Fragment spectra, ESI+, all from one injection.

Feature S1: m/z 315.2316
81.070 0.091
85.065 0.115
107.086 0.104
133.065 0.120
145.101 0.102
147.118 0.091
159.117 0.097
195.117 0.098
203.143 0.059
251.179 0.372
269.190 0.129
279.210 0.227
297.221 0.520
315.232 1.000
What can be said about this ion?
Assigned ions: 297.221 C21H29O+, 279.210 C21H27+, 269.190 C19H25O+, 251.179 C19H23+. The ion is C21H31O2+. Class: Steroids and steroid derivatives. Estimated probability 1.00. RT 3.6 min.
Chance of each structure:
  7-Dehydropregnenolone, CC(=O)C1CCC2C3=CC=C4CC(O)CCC4(C)C3CCC12C as [M+H]+: 23%
  Alfaxalone, CC(=O)C1CCC2C3CCC4CC(O)CCC4(C)C3C(=O)CC12C as [M+H-H2O]+: 14%
  7alpha-hydroxypregnenolone, CC(=O)C1CCC2C3C(O)C=C4CC(O)CCC4(C)C3CCC12C as [M+H-H2O]+: 3%
  other: 60%

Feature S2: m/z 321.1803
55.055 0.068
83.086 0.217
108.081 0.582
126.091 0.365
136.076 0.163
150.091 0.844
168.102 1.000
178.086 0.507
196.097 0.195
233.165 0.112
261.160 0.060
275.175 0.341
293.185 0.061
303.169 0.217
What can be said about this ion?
C17H25N2O4+; most likely C17H24N2O4 as [M+H]+. No structure assigned. Estimated probability 0.92. RT 3.6 min.

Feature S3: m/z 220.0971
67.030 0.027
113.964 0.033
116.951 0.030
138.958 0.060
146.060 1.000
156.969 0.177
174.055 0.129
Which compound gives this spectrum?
The ion is C12H14NO3+. Estimated probability 0.93. RT 3.7 min.

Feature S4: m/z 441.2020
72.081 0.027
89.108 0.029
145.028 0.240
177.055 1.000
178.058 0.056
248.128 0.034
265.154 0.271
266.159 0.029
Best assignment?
Fragments: 265.154 C14H21N2O3+, 248.128 C14H18NO3+, 177.055 C10H9O3+, 145.028 C9H5O2+. C24H28N2O6, seen as [M+H]+. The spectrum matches Diferuloyl putrescine, C(CCCNC(=O)C=Cc1ccc(O)c(OC)c1)NC(=O)C=Cc1ccc(O)c(OC)c1 (MSI level 2). Compound class: Benzenoids > Phenols. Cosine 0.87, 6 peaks. RT 3.7 min.

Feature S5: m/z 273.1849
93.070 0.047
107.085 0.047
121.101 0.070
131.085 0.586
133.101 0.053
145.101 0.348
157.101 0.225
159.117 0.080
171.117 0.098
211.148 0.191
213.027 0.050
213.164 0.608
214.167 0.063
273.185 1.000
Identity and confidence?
The ion is C18H25O2+. Estimated probability 1.00. RT 3.7 min.

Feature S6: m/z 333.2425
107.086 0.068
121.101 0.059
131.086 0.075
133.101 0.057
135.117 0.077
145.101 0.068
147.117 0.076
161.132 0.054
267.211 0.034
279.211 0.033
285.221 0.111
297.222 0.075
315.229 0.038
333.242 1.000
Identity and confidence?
The ion is C21H33O3+. Class: Steroids and steroid derivatives. Estimated probability 1.00. RT 3.8 min.

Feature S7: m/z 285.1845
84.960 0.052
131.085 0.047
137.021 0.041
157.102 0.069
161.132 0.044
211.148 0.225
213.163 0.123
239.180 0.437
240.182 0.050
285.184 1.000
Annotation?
The ion is C19H25O2+. Estimated probability 1.00. RT 3.9 min.

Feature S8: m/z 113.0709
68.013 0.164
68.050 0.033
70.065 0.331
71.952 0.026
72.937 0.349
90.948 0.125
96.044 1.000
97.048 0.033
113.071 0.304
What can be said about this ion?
C5H9N2O+; most likely C5H8N2O as [M+H]+. No structure assigned. Estimated probability 0.94. RT 3.9 min.

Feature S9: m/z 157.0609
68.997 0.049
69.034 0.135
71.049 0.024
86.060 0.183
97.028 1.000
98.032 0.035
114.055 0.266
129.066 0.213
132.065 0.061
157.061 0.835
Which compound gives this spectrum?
The ion is C6H9N2O3+. Class: Diazines. Possibly formed in the source. Estimated probability 1.00. RT 4.0 min.

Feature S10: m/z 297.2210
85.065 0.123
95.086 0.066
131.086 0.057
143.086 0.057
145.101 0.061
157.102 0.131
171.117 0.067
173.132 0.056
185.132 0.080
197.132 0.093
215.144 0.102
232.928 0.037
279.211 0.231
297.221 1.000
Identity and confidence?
The ion is C21H29O+. Class: Steroids and steroid derivatives. Estimated probability 0.99. RT 4.0 min.
Chance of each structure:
  CC(=O)C1CCC2C3=CC=C4C=CCCC4(C)C3CCC12C as [M+H]+: 34%
  7-Dehydropregnenolone, CC(=O)C1CCC2C3=CC=C4CC(O)CCC4(C)C3CCC12C as [M+H-H2O]+: 18%
  other: 48%

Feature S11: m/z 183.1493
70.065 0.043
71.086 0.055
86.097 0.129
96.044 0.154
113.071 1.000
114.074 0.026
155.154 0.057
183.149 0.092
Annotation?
The ion is C10H19N2O+. Estimated probability 1.00. RT 4.0 min.

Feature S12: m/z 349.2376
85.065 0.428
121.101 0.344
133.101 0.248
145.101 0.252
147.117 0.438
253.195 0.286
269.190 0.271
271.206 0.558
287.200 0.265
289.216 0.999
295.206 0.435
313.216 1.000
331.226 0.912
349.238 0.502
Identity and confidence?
C21H33O4+; most likely C21H32O4 as [M+H]+. No structure assigned. Class: Steroids and steroid derivatives. Estimated probability 0.93. RT 4.1 min.
Chance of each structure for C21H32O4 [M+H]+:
  CC(=O)C1(O)CCC2C3CCC4CC(O)CCC4(C)C3C(=O)CC21C: 35%
  CC(=O)C1CCC2C3CCC4CC(O)C(O)CC4(C)C3C(=O)CC12C: 9%
  Alfadolone, CC12CC(=O)C3C(CCC4CC(O)CCC43C)C1CCC2C(=O)CO: 8%
  CC(=O)C1CCC2C3CCC4CC(=O)C(O)(O)CC4(C)C3CCC12C: 4%
  CC(=O)C1CCC2C3CCC4CC5(O)CCC4(C)C3(O5)C(O)CC12C: 3%
  other: 41%

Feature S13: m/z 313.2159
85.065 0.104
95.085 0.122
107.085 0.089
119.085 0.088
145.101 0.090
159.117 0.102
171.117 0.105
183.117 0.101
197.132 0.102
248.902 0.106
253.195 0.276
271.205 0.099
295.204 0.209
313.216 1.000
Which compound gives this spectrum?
Fragments: 253.195 C19H25+, 197.132 C15H17+, 171.117 C13H15+, 159.117 C12H15+, 95.085 C7H11+, 85.065 C5H9O+. The ion is C21H29O2+. Estimated probability 0.99. RT 4.1 min.

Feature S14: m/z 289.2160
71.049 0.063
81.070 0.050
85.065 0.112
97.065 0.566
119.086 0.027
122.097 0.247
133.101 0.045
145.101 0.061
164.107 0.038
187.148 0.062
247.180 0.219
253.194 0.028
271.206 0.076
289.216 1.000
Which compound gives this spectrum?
Main product ions: 97.065 C6H9O+, 85.065 C5H9O+. C19H29O2+; most likely C19H28O2 as [M+H]+. No structure assigned. Estimated probability 0.92. RT 4.1 min.
Chance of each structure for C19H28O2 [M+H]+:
  CC(=O)C1(C)CCC2C(CCC3=CC(=O)CCC32C)C1C: 9%
  CC12CCC3C(CCC4CCC(=O)CC43C)C1CCC2=O: 5%
  17beta-hydroxy-5-androsten-3-one, CC12CCC(=O)CC1=CCC1C2CCC2(C)C(O)CCC12: 4%
  other: 82%

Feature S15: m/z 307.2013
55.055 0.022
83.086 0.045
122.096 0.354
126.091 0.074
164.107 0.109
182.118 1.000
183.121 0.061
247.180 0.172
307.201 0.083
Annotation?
Tentative composition C17H27N2O3+. Estimated probability 0.51. RT 4.1 min.

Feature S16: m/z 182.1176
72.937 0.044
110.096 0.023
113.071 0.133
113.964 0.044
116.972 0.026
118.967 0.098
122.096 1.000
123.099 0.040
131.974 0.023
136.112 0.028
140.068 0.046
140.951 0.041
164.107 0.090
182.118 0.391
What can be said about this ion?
C10H16NO2+; most likely C10H15NO2 as [M+H]+. No structure assigned. Estimated probability 0.97. RT 4.1 min.

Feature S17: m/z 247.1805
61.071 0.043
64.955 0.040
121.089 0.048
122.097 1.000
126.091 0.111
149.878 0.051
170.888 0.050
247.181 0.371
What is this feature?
Main product ions: 126.091 C7H12NO+, 122.097 C8H12N+. The ion is C15H23N2O+. Estimated probability 0.98. RT 4.1 min.

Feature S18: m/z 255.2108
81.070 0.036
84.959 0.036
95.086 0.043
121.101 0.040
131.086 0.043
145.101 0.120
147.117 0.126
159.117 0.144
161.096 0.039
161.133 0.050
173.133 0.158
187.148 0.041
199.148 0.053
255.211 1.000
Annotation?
The ion is C19H27+. Class: Steroids and steroid derivatives. Estimated probability 1.00. RT 4.2 min.
Chance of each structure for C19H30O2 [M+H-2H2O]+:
  CC12C=CCC1C1C(O)CC3CC(O)CCC3(C)C1CC2: 10%
  other: 90%

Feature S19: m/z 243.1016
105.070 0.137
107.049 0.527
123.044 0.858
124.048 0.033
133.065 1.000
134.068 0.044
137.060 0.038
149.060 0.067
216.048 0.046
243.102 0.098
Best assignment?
Peaks explained: 149.060 C9H9O2+, 137.060 C8H9O2+, 133.065 C9H9O+, 123.044 C7H7O2+, 107.049 C7H7O+, 105.070 C8H9+. Equol, C15H14O3, [M+H]+, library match (level 2). SMILES Oc1ccc(C2COc3cc(O)ccc3C2)cc1. Class: Phenylpropanoids and polyketides > Isoflavonoids. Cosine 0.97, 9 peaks. RT 4.2 min.

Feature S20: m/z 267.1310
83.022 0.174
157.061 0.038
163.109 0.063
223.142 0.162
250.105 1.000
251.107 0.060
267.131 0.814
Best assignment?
Fragment formulas: 250.105 C11H17NNaO4+, 223.142 C10H20N2NaO2+, 163.109 C9H16NaO+. C11H20N2NaO4+; most likely C11H20N2O4 as [M+Na]+. No structure assigned. Estimated probability 0.98. RT 4.2 min.
Chance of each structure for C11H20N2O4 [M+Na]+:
  2-(carbamoylcarbamoyl)-2-ethyl-3-methylhexanoic acid, CCCC(C)C(CC)(C(=O)O)C(=O)NC(N)=O: 25%
  other: 75%

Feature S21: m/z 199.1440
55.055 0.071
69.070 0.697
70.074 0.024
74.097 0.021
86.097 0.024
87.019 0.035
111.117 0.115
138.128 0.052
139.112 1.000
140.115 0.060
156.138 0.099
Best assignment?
Assigned ions: 139.112 C9H15O+, 69.070 C5H9+. The ion is C10H19N2O2+. Estimated probability 1.00. RT 4.2 min.

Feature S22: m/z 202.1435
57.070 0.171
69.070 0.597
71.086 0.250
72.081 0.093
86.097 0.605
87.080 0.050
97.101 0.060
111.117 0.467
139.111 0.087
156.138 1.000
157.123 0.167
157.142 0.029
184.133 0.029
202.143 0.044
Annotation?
Assigned ions: 156.138 C9H18NO+, 111.117 C8H15+, 86.097 C5H12N+, 69.070 C5H9+. C10H20NO3+; most likely C10H19NO3 as [M+H]+. No structure assigned. Estimated probability 0.99. RT 4.2 min.

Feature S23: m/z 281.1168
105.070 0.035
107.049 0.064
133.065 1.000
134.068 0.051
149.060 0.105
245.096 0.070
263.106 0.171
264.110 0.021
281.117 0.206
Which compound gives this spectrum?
The ion is C18H17O3+. Class: Furanoid lignans. Estimated probability 0.98. RT 4.2 min.

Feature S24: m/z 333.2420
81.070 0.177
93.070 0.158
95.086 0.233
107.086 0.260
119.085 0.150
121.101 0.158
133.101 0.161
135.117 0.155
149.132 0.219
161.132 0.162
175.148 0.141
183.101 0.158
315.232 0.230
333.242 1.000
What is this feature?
The ion is C21H33O3+. Class: Steroids and steroid derivatives. Estimated probability 1.00. RT 4.3 min.

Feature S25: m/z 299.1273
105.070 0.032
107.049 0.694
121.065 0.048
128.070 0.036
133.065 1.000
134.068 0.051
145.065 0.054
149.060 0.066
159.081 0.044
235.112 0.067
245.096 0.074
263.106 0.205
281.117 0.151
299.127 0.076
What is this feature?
[M+H]+ of Enterolactone (C18H18O4); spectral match. O=C1OCC(Cc2cccc(O)c2)C1Cc1cccc(O)c1. Belongs to Lignans, neolignans and related compounds > Furanoid lignans. RT 4.3 min.

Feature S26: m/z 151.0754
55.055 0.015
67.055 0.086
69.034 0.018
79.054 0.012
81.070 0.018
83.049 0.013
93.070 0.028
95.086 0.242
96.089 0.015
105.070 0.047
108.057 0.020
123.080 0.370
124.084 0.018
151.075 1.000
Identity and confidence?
Main product ions: 123.080 C8H11O+, 95.086 C7H11+, 67.055 C5H7+. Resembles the [M+H]+ spectrum of 4-Methylcatechol (Cc1ccc(O)c(O)c1, m/z 125.0597); the precursor differs by +C2H2. Likely C9H10O2, observed as [M+H]+. Reads as C2H2 more (two carbons and a double bond). The scaffold is a hypothesis. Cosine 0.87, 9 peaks. RT 4.3 min.

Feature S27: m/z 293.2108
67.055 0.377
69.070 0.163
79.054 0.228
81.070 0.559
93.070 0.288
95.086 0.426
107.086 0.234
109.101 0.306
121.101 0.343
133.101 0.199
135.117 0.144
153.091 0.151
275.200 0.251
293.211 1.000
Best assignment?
The ion is C18H29O3+. Class: Fatty Acyls. Estimated probability 1.00. RT 4.3 min.

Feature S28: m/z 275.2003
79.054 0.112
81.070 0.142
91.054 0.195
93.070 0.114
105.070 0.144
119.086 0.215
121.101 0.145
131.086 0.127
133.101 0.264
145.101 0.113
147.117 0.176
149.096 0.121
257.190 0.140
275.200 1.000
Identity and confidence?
The ion is C18H27O2+. Class: Fatty Acyls. Estimated probability 1.00. RT 4.3 min.

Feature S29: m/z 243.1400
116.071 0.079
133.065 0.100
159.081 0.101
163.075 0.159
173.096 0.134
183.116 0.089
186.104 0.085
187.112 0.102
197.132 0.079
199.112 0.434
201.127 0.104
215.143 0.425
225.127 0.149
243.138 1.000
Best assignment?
The ion is C16H19O2+. Estimated probability 0.92. RT 4.3 min.

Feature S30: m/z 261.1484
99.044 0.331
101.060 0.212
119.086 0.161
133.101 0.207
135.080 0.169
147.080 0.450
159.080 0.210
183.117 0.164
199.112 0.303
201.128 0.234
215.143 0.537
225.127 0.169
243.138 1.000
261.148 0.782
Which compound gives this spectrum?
C16H21O3+; most likely C16H20O3 as [M+H]+. No structure assigned. Estimated probability 0.81. RT 4.3 min.
Chance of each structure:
  CC(O)C=CC1C=CC(=O)C1=CCCCCCC(=O)O as [M+H-H2O]+: 7%
  CC=CCC1C=CC(=O)C1=CCC1CCCC(=O)O1 as [M+H]+: 5%
  other: 88%

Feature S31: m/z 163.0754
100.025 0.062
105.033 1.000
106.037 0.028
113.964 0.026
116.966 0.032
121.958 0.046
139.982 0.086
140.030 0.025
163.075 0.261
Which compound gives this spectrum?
The ion is C10H11O2+. Estimated probability 0.94. RT 4.3 min.
Chance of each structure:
  3-hydroxypropyl benzoate, O=C(OCCCO)c1ccccc1 as [M+H-H2O]+: 5%
  Benzoylacetone, CC(=O)CC(=O)c1ccccc1 as [M+H]+: 5%
  Allyl benzoate, C=CCOC(=O)c1ccccc1 as [M+H]+: 4%
  other: 86%

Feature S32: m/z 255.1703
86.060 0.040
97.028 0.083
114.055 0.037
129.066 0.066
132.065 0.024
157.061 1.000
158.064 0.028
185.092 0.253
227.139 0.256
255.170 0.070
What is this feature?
Assigned ions: 227.139 C11H19N2O3+, 185.092 C8H13N2O3+, 157.061 C6H9N2O3+. C13H23N2O3+; most likely C13H22N2O3 as [M+H]+. No structure assigned. Class: Diazines. Estimated probability 0.97. RT 4.4 min.
Chance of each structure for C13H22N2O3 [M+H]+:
  1,5-diethyl-5-pentan-2-yl-1,3-diazinane-2,4,6-trione, CCCC(C)C1(CC)C(=O)NC(=O)N(CC)C1=O: 13%
  5,5-diethyl-1-pentan-3-yl-1,3-diazinane-2,4,6-trione, CCC(CC)N1C(=O)NC(=O)C(CC)(CC)C1=O: 4%
  other: 83%

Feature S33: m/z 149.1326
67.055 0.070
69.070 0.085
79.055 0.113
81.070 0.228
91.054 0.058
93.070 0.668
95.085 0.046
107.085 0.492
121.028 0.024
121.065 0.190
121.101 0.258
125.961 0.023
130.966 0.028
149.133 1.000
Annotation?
The ion is C11H17+. Estimated probability 1.00. RT 4.4 min.

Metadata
Species: Rattus
Instrument: Q Exactive
Preparation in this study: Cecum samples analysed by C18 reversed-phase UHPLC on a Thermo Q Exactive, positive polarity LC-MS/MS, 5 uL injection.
Material: cecum
Method: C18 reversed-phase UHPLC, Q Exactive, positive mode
Dataset: SEED - Rat Cecum
